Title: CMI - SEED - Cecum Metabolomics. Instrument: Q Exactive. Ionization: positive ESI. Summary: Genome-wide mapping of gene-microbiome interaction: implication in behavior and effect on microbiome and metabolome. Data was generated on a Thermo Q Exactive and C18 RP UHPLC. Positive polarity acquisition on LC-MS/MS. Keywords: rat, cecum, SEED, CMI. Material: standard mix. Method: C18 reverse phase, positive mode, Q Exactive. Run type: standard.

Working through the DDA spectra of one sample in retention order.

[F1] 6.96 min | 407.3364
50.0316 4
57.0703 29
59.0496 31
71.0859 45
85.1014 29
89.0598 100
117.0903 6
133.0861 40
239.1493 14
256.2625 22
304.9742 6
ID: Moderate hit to Laureth-5, CCCCCCCCCCCCOCCOCCOCCOCCOCCO; C22H46O6 as [M+H]+. The formula is firmer than the structure. The spectrum does not place double bonds or branches. Belongs to Organic oxygen compounds > Organooxygen compounds.

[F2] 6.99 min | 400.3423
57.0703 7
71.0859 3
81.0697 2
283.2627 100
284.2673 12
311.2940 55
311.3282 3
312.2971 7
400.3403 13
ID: Ion formula probably C23H46NO4+.

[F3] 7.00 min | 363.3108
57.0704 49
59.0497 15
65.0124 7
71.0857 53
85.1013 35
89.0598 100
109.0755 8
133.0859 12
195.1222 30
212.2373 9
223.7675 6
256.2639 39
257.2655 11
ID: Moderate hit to 3,6,9,12-Tetraoxatetracosan-1-ol, CCCCCCCCCCCCOCCOCCOCCOCCO; C20H42O5 as [M+H]+. The formula is firmer than the structure. Branching and double-bond position are not determined by this spectrum.

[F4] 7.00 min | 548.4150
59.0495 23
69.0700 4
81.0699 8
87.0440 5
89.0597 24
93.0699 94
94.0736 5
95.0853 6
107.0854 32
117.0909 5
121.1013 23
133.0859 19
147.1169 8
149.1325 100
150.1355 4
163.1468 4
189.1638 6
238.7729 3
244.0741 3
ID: Precursor ion composition C29H58NO8+; no structure assigned.

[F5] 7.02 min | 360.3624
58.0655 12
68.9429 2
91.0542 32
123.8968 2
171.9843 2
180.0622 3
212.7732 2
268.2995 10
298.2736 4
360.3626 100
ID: [M]+ of C25H46N: Cetalkonium, CCCCCCCCCCCCCCCC[N+](C)(C)Cc1ccccc1, or an isomer much like it. Class: Benzene and substituted derivatives.
Possible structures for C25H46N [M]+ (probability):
  Cetalkonium, CCCCCCCCCCCCCCCC[N+](C)(C)Cc1ccccc1: 0.47
  not listed: 0.53

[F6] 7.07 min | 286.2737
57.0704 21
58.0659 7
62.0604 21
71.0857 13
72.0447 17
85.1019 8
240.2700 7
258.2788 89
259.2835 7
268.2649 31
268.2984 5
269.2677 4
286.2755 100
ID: Likely formula C17H35NO2 ([M+H]+, ion C17H36NO2+).

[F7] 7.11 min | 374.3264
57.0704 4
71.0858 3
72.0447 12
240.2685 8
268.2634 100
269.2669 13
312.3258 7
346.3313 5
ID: The ion is C21H44NO4+.

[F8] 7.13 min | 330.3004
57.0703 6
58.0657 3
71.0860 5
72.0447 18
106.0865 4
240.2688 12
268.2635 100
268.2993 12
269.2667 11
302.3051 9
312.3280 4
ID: The ion is C19H40NO3+.

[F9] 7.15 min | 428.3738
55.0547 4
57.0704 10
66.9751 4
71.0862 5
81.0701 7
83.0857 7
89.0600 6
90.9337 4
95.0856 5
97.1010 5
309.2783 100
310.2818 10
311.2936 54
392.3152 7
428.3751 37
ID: The ion is best explained as C25H50NO4+.

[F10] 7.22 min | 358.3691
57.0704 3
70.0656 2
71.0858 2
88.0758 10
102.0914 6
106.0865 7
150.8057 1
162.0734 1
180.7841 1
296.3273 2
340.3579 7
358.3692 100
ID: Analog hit: Lauryldiethanolamine | CCCCCCCCCCCCN(CCO)CCO | [M+H]+ | delta +84.0939 | +C6H12. Likely C22H47NO2, observed as [M+H]+. Suggests C6H12 more (longer chain). The formula is firmer than the structure.

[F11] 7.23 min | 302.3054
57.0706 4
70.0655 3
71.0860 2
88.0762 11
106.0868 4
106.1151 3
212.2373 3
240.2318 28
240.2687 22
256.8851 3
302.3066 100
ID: Main product ions: 240.2687 C16H34N+, 240.2318 C15H30NO+, 106.0868 C4H12NO2+, 88.0762 C4H10NO+. The ion is C18H40NO2+.
Possible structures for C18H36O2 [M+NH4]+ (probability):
  stearic acid, CCCCCCCCCCCCCCCCCC(=O)O: 0.30
  not listed: 0.70

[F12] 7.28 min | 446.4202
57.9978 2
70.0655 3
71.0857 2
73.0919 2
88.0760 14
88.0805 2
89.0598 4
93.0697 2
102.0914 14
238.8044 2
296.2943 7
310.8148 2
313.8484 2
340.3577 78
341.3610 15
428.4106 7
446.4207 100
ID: Fragment formulas: 340.3577 C22H46NO+, 102.0914 C5H12NO+, 88.0760 C4H10NO+. Likely formula C26H55NO4 ([M+H]+, ion C26H56NO4+).
Possible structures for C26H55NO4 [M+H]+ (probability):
  CCCCCCCCCCCCCCCCCCN(CCO)CCOCCOCCO (in silico): 0.16
  not listed: 0.84
